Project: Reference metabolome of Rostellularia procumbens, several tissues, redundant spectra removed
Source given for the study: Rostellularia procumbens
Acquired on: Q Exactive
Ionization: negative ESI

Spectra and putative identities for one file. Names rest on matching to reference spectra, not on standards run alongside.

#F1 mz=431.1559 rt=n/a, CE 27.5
[59.0138 100] C2H3O2-|[61.9884 7]|[71.0138 30] C3H3O2-|[73.0295 11] C3H5O2-|[83.0138 3] C4H3O2-|[85.0295 11] C4H5O2-|[87.0087 2] C3H3O3-|[89.0245 24] C3H5O3-|[95.0139 3] C5H3O2-|[99.0089 23] C4H3O3-|[101.0245 18] C4H5O3-|[113.0244 16] C5H5O3-|[119.0354 8] C4H7O4-|[119.0503 8] C8H7O-|[131.0350 4] C5H7O4-|[149.0248 5]|[149.0454 8] C5H9O5-|[161.0457 9] C6H9O5-|[164.0480 7]|[179.0349 4]|[179.0711 2]|[191.0562 8] C7H11O6-|[194.0589 4]|[209.0815 12]|[223.0613 13]|[269.1041 6]|[299.1136 6] C14H19O7-|[431.1554 39] C19H27O11- precursor
Best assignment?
osmanthuside H, C19H28O11, [M-H]-, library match (level 2). SMILES OCC1(O)COC(OCC2OC(OCCc3ccc(O)cc3)C(O)C(O)C2O)C1O Alternative with the same formula: Darendoside A (OCC1OC(OCCc2ccc(O)cc2)C(OC2OCC(O)(CO)C2O)C(O)C1O).

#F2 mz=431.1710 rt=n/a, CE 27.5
[59.0138 100] C2H3O2-|[61.9884 4]|[109.0293 1]|[137.0251 1]|[151.0401 5] C8H7O3-|[162.0326 3]|[175.0406 4]|[176.0479 2]|[177.0551 1]|[180.0430 1]|[188.0479 6]|[195.0668 1]|[206.0586 7]|[268.0375 2]|[283.0972 4] C17H15O4-|[311.0927 5] C18H15O5-|[313.1068 1]|[326.1163 1]|[341.1032 21] C19H17O6- (C4H10O2 lost)|[341.1394 1]|[342.1063 2]|[356.1263 3]|[371.1506 5] C21H23O6- (C2H4O2 lost)|[389.1613 5] C21H25O7- (C2H2O lost)|[401.1237 11] C21H21O8- (C2H6 lost)|[416.1482 19] C22H24O8-•|[417.1504 2]|[431.1710 50] C23H27O8- precursor
Which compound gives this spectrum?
Likely formula C23H28O8 ([M-H]-, ion C23H27O8-). Estimated probability 1.00.

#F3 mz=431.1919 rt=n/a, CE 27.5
[55.0188 1] C3H3O-|[59.0138 100] C2H3O2-|[60.0171 1]|[61.9884 2]|[71.0138 17] C3H3O2-|[73.0294 29] C3H5O2-|[83.0142 2] C4H3O2-|[85.0295 7] C4H5O2-|[89.0244 12] C3H5O3-|[95.0144 1] C5H3O2-|[99.0452 9] C5H7O2-|[101.0244 9] C4H5O3-|[113.0245 7] C5H5O3-|[119.0347 4] C4H7O4-|[161.0454 4]|[179.0576 1]|[189.1306 2]|[207.1390 9] C13H19O2-|[251.1289 29] C14H19O4-|[252.1323 2]|[253.1834 1]|[371.2069 4]|[431.1949 5] C20H31O10- precursor
What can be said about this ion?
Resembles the [M-H]- spectrum of 12:4+3O fatty acyl hexoside (O=C(O)CC1CCC(=O)C1CC=CCCOC1OC(CO)C(O)C(O)C1O, m/z 387.1661); the precursor differs by +C2H4O. Likely C20H32O10, observed as [M-H]-. The link is tentative.

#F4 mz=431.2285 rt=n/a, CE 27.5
[59.0138 100] C2H3O2-|[61.9883 3]|[71.0138 15] C3H3O2-|[73.0294 40] C3H5O2-|[85.0294 6] C4H5O2-|[89.0244 10] C3H5O3-|[99.0451 5] C5H7O2-|[101.0244 9] C4H5O3-|[113.0244 6] C5H5O3-|[117.0346 5] C8H5O-|[119.0350 3]|[161.0453 3]|[207.1391 3]|[251.1290 13] C14H19O4-|[268.0395 3]|[269.0445 5]|[281.0455 11]|[282.0527 8]|[283.0603 10]|[309.0402 7]|[311.0558 24]|[323.0559 3]|[327.0515 7]|[341.0670 7]|[371.2072 4] C19H31O7- (C2H4O2 lost)|[395.0782 5]|[413.0875 13]|[431.2310 40] C21H35O9- precursor
What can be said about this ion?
Likely formula C21H36O9 ([M-H]-, ion C21H35O9-). Estimated probability 0.91.

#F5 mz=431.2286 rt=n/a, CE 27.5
[57.0344 1]|[59.0138 56] C2H3O2-|[61.9883 4]|[71.0138 23] C3H3O2-|[73.0295 10] C3H5O2-|[79.9573 2]|[80.9653 1]|[83.0138 2]|[85.0295 6] C4H5O2-|[89.0245 20] C3H5O3-|[93.0345 2]|[95.0139 1]|[96.9598 3]|[101.0244 14] C4H5O3-|[113.0245 7] C5H5O3-|[119.0350 8] C4H7O4-|[163.1129 1]|[173.0455 2]|[181.1235 32] C11H17O2-|[225.0511 2]|[251.1651 27] C15H23O3-|[252.1692 1]|[253.0465 3]|[253.1801 2]|[268.0370 3]|[269.0440 2]|[269.1758 1]|[431.2281 100] C21H35O9- precursor
What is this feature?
Likely formula C21H36O9 ([M-H]-, ion C21H35O9-). Estimated probability 0.92.

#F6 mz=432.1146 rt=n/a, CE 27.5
[59.0138 34] C2H3O2-|[60.0171 2]|[61.9883 100]|[71.0138 5] C3H3O2-|[73.0294 6] C3H5O2-|[83.0139 2]|[85.0297 1]|[89.0246 3]|[101.0244 5] C4H5O3-|[113.0243 2]|[119.0351 1]|[161.0458 2]
What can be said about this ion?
Precursor ion composition C17H22NO12-; no structure assigned.

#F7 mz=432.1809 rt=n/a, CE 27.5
[58.0298 9] C2H4NO-|[59.0138 10] C2H3O2-|[71.0137 3]|[74.0247 20] C2H4NO2-|[86.0247 8] C3H4NO2-|[87.0564 5] C3H7N2O-|[99.0564 19] C4H7N2O-|[101.0721 4]|[127.0512 5] C5H7N2O2-|[128.0354 53] C5H6NO3-|[135.0565 6] C7H7N2O-|[141.0671 5] C6H9N2O2-|[143.0462 66] C5H7N2O3-|[145.0620 4]|[146.0461 7] C5H8NO4-|[153.0667 5] C7H9N2O2-|[160.0074 19] C5H6NO3S-|[166.0985 3]|[167.0456 4]|[177.0340 7]|[179.0459 15] C8H7N2O3-|[210.0884 13] C9H12N3O3-|[254.0781 21] C10H12N3O5-|[272.0886 34] C10H14N3O6-|[288.0662 13] C10H14N3O5S-|[306.0764 100] C10H16N3O6S-|[307.0794 5]|[432.1802 10] C18H30N3O7S- precursor
What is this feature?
Likely formula C18H31N3O7S ([M-H]-, ion C18H30N3O7S-). Estimated probability 0.96.
Structure candidates for C18H31N3O7S [M-H]-, most likely first: CCCCCC(CC=O)SCC(NC(=O)CCC(N)C(=O)O)C(=O)NCC(=O)O 0.11 | CCCCCC(=O)CCSCC(NC(=O)CCC(N)C(=O)O)C(=O)NCC(=O)O (in silico) 0.11 | other 0.78

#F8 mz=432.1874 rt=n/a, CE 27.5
[59.0138 33] C2H3O2-|[60.0172 1]|[61.9883 100]|[71.0138 2]|[89.0244 1]
What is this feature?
Best ion formula, uncertain: C19H30NO10-. Estimated probability 0.78.

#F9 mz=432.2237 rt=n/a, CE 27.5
[59.0138 100] C2H3O2-|[61.9882 8]|[64.9190 3]|[71.0138 62] C3H3O2-|[73.0296 4]|[85.0294 9] C4H5O2-|[85.8890 4]|[87.0091 4] C3H3O3-|[89.0245 71] C3H5O3-|[90.0273 4]|[101.0244 29] C4H5O3-|[113.0246 27] C5H5O3-|[119.0350 38] C4H7O4-|[143.0349 7] C6H7O4-|[149.0459 4] C5H9O5-|[161.0453 15] C6H9O5-|[179.0558 25] C6H11O6-|[258.8263 4]|[271.1911 7] C15H27O4-
Annotation?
The ion is C20H34NO9-. Estimated probability 0.94.

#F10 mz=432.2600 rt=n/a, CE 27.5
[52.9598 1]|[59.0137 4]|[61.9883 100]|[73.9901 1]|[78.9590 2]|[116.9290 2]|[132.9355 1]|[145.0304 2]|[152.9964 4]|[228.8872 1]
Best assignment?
Unknown.

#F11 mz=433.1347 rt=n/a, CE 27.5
[59.0137 96] C2H3O2-|[69.0345 10] C4H5O-|[71.0138 87] C3H3O2-|[73.0295 18] C3H5O2-|[81.0345 6] C5H5O-|[83.0138 7] C4H3O2-|[85.0295 10] C4H5O2-|[89.0244 100] C3H5O3-|[95.0136 3]|[97.0295 12] C5H5O2-|[99.0087 22] C4H3O3-|[101.0243 20] C4H5O3-|[113.0245 9] C5H5O3-|[115.0400 11] C5H7O3-|[123.0089 6]|[124.0166 40] C6H4O3-•|[125.0245 64] C6H5O3-|[131.0349 12] C5H7O4-|[139.0401 35] C7H7O3-|[143.0350 5] C6H7O4-|[149.0456 16] C5H9O5-|[161.0453 5] C6H9O5-|[162.0555 6]|[191.0557 11] C7H11O6-|[233.0665 41] C9H13O7-|[271.1153 3]|[293.0877 49] C11H17O9-|[433.1317 8] C18H25O12- precursor
Identity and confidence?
The ion is C18H25O12-. Estimated probability 1.00.

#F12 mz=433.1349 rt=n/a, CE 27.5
[55.0187 3]|[57.0344 3]|[59.0138 42] C2H3O2-|[71.0138 63] C3H3O2-|[73.0294 17] C3H5O2-|[83.0137 6] C4H3O2-|[85.0295 25] C4H5O2-|[87.0088 6] C3H3O3-|[89.0244 20] C3H5O3-|[95.0140 6] C5H3O2-|[97.0293 4]|[99.0088 6] C4H3O3-|[101.0244 40] C4H5O3-|[108.0217 100] C6H4O2-•|[109.0296 64] C6H5O2-|[113.0245 32] C5H5O3-|[119.0350 7] C4H7O4-|[123.0451 3]|[125.0246 3]|[131.0347 4] C5H7O4-|[143.0348 9] C6H7O4-|[151.0401 8] C8H7O3-|[159.0297 5] C6H7O5-|[161.0456 53] C6H9O5-|[163.0399 6] C9H7O3-|[221.0663 6] C8H13O7-|[271.0822 52] C12H15O7-|[433.1353 65] C18H25O12- precursor
Best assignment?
The ion is C18H25O12-. Estimated probability 1.00.

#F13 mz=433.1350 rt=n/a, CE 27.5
[59.0138 100] C2H3O2-|[61.9882 2]|[71.0138 7] C3H3O2-|[85.0297 2] C4H5O2-|[89.0244 6]|[101.0243 3] C4H5O3-|[113.0244 3] C5H5O3-|[119.0351 2]|[153.0197 3] C7H5O4-|[157.0879 1]|[161.0247 1]|[161.0461 1] C6H9O5-|[181.0142 21] C8H5O5-|[196.0376 29] C9H8O5-•|[197.0419 1]|[211.0611 48] C10H11O5-|[212.0651 3]|[253.1452 1]|[359.2081 1]
Which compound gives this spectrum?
Level 3: related to the [M+CH3COO]- ion of 2-[(4-hydroxy-3,5-dimethoxyphenyl)methoxy]-6-(hydroxymethyl)oxane-3,4,5-triol, COc1cc(COC2OC(CO)C(O)C(O)C2O)cc(OC)c1O, with +CO (+27.9949 Da). Formula C16H22O10, [M+CH3COO]-.

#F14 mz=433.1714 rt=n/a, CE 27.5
[59.0138 100] C2H3O2-|[61.9883 5]|[69.9417 1]|[71.0138 3] C3H3O2-|[82.9541 1]|[85.0297 1] C4H5O2-|[89.0245 2]|[101.0246 2] C4H5O3-|[113.0246 1] C5H5O3-|[114.0564 1]|[131.0466 1]|[161.0461 2] C6H9O5-|[181.0507 4] C9H9O4-|[196.0739 4]|[211.0974 7] C11H15O4-
Which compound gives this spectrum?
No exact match. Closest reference: 2-[(4-hydroxy-3,5-dimethoxyphenyl)methoxy]-6-(hydroxymethyl)oxane-3,4,5-triol, COc1cc(COC2OC(CO)C(O)C(O)C2O)cc(OC)c1O ([M+CH3COO]- 405.1402), shifted by +28.0313 (+C2H4). Likely C17H26O9, observed as [M+CH3COO]-. Treat the relationship as a lead only.

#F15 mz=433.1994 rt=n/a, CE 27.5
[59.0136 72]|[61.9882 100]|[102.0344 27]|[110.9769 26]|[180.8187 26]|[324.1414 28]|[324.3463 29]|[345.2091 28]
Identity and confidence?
No confident match or formula.

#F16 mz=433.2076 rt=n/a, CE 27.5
[59.0138 100] C2H3O2-|[61.9883 4]|[71.0138 3]|[89.0243 2]|[95.0141 1]|[101.0244 2]|[119.0351 1]|[139.0039 1]|[178.0270 1]|[193.0500 2]|[358.1075 1]|[373.1300 4]|[403.1033 1]|[403.1420 1]|[418.1269 2]
Best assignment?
The ion is C20H33O10-. Estimated probability 1.00.

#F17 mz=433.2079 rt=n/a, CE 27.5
[59.0138 100] C2H3O2-|[61.9883 3]|[71.0137 2]|[82.9541 1]|[85.0296 1]|[101.0244 1]|[197.1192 1]|[253.0472 1]
Best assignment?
The ion is C20H33O10-. Estimated probability 1.00.

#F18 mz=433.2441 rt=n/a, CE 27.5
[55.0187 3] C3H3O-|[57.0345 5] C3H5O-|[59.0138 100] C2H3O2-|[69.0344 1]|[71.0138 62] C3H3O2-|[73.0295 28] C3H5O2-|[75.0084 1] C2H3O3-|[83.0138 7] C4H3O2-|[85.0295 26] C4H5O2-|[87.0087 3] C3H3O3-|[89.0244 28] C3H5O3-|[95.0140 5] C5H3O2-|[97.0295 2] C5H5O2-|[99.0087 6] C4H3O3-|[101.0244 37] C4H5O3-|[111.0088 1]|[113.0245 26] C5H5O3-|[119.0350 11] C4H7O4-|[125.0246 1] C6H5O3-|[129.0197 2] C5H5O4-|[131.0353 1] C5H7O4-|[143.0351 3] C6H7O4-|[147.1179 2]|[159.0300 5] C6H7O5-|[161.0455 23] C6H9O5-|[179.0560 3]|[271.1910 11] C15H27O4-|[433.2444 86] C21H37O9- precursor
What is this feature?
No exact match. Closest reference: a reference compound, CC(O)C=CC1C(C)C(OC2OC(CO)C(O)C(O)C2O)C(O)CC1(C)C ([M-H]- 389.2181), shifted by +44.0262 (+C2H4O). Ion C21H37O9-, neutral C21H38O9.

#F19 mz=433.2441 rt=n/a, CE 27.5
[55.0187 3] C3H3O-|[57.0345 5] C3H5O-|[59.0138 100] C2H3O2-|[69.0344 1]|[71.0138 62] C3H3O2-|[73.0295 28] C3H5O2-|[75.0084 1] C2H3O3-|[83.0138 7] C4H3O2-|[85.0295 26] C4H5O2-|[87.0087 3] C3H3O3-|[89.0244 28] C3H5O3-|[95.0140 5] C5H3O2-|[97.0295 2] C5H5O2-|[99.0087 6] C4H3O3-|[101.0244 37] C4H5O3-|[111.0088 1]|[113.0245 26] C5H5O3-|[119.0350 11] C4H7O4-|[125.0246 1] C6H5O3-|[129.0197 2] C5H5O4-|[131.0353 1] C5H7O4-|[143.0351 3] C6H7O4-|[147.1179 2]|[159.0300 5] C6H7O5-|[161.0455 23] C6H9O5-|[179.0560 3]|[271.1910 11] C15H27O4-|[433.2444 86] C21H37O9- precursor
What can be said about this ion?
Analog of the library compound (CC(O)C=CC1C(C)C(OC2OC(CO)C(O)C(O)C2O)C(O)CC1(C)C); mass difference +44.0262, +C2H4O. That gives C21H38O9 ([M-H]-).

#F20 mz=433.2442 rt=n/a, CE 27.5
[57.0346 1]|[58.0061 1]|[59.0138 100] C2H3O2-|[60.0172 1]|[71.0138 53] C3H3O2-|[72.9931 1]|[73.0294 3]|[83.0140 2]|[85.0295 8] C4H5O2-|[87.0089 2]|[89.0244 66] C3H5O3-|[90.0280 1]|[95.0137 3]|[99.0088 1]|[99.9261 1]|[100.9337 1]|[101.0244 31] C4H5O3-|[113.0244 22] C5H5O3-|[116.9286 9]|[119.0350 29] C4H7O4-|[131.0350 3]|[143.0346 5] C6H7O4-|[149.0458 2]|[161.0456 7] C6H9O5-|[167.0352 1]|[179.0561 14] C6H11O6-|[271.1922 2]|[387.2039 1]
What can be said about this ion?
The ion is C21H37O9-. Estimated probability 1.00.

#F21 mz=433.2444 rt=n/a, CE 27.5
[55.0188 1]|[57.0344 2]|[59.0138 100] C2H3O2-|[61.9884 1]|[71.0138 48] C3H3O2-|[72.9934 1]|[73.0296 3]|[83.0140 3]|[85.0296 10] C4H5O2-|[87.0091 2]|[89.0245 57] C3H5O3-|[95.0139 4]|[96.9603 1]|[101.0245 28] C4H5O3-|[109.0300 2]|[113.0246 19] C5H5O3-|[119.0351 27] C4H7O4-|[131.0347 3]|[133.0295 3]|[143.0353 6] C6H7O4-|[149.0465 2]|[161.0247 9] C9H5O3-|[161.0453 6] C6H9O5-|[179.0561 11] C6H11O6-|[253.1471 2]|[271.1941 2]
Which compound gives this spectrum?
The ion is C21H37O9-. Estimated probability 1.00.

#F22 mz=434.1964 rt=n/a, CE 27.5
[58.0298 15] C2H4NO-|[59.0138 16]|[61.9883 9]|[74.0247 27] C2H4NO2-|[86.0248 12] C3H4NO2-|[87.0565 5] C3H7N2O-|[99.0564 26] C4H7N2O-|[101.0720 5] C4H9N2O-|[109.0409 5]|[125.0356 4] C5H5N2O2-|[127.0515 5] C5H7N2O2-|[128.0354 70] C5H6NO3-|[135.0562 9] C7H7N2O-|[143.0462 100] C5H7N2O3-|[145.0620 4] C5H9N2O3-|[146.0459 10] C5H8NO4-|[153.0669 7] C7H9N2O2-|[161.1008 15] C8H17OS-|[167.0459 5] C7H7N2O3-|[167.0825 6] C8H11N2O2-|[179.0461 28] C8H7N2O3-|[197.0568 6] C8H9N2O4-|[210.0885 23] C9H12N3O3-|[254.0783 50] C10H12N3O5-|[272.0888 55] C10H14N3O6-|[305.1535 7] C13H25N2O4S-|[416.1855 13] C18H30N3O6S- (H2O lost)|[434.1966 94] C18H32N3O7S- precursor
Identity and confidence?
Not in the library, but it fragments like S-hexyl-glutathione (CCCCCCSCC(NC(=O)CCC(N)C(=O)O)C(=O)NCC(=O)O) offset by +44.0262 = +C2H4O. Likely C18H33N3O7S, observed as [M-H]-. The link is tentative.
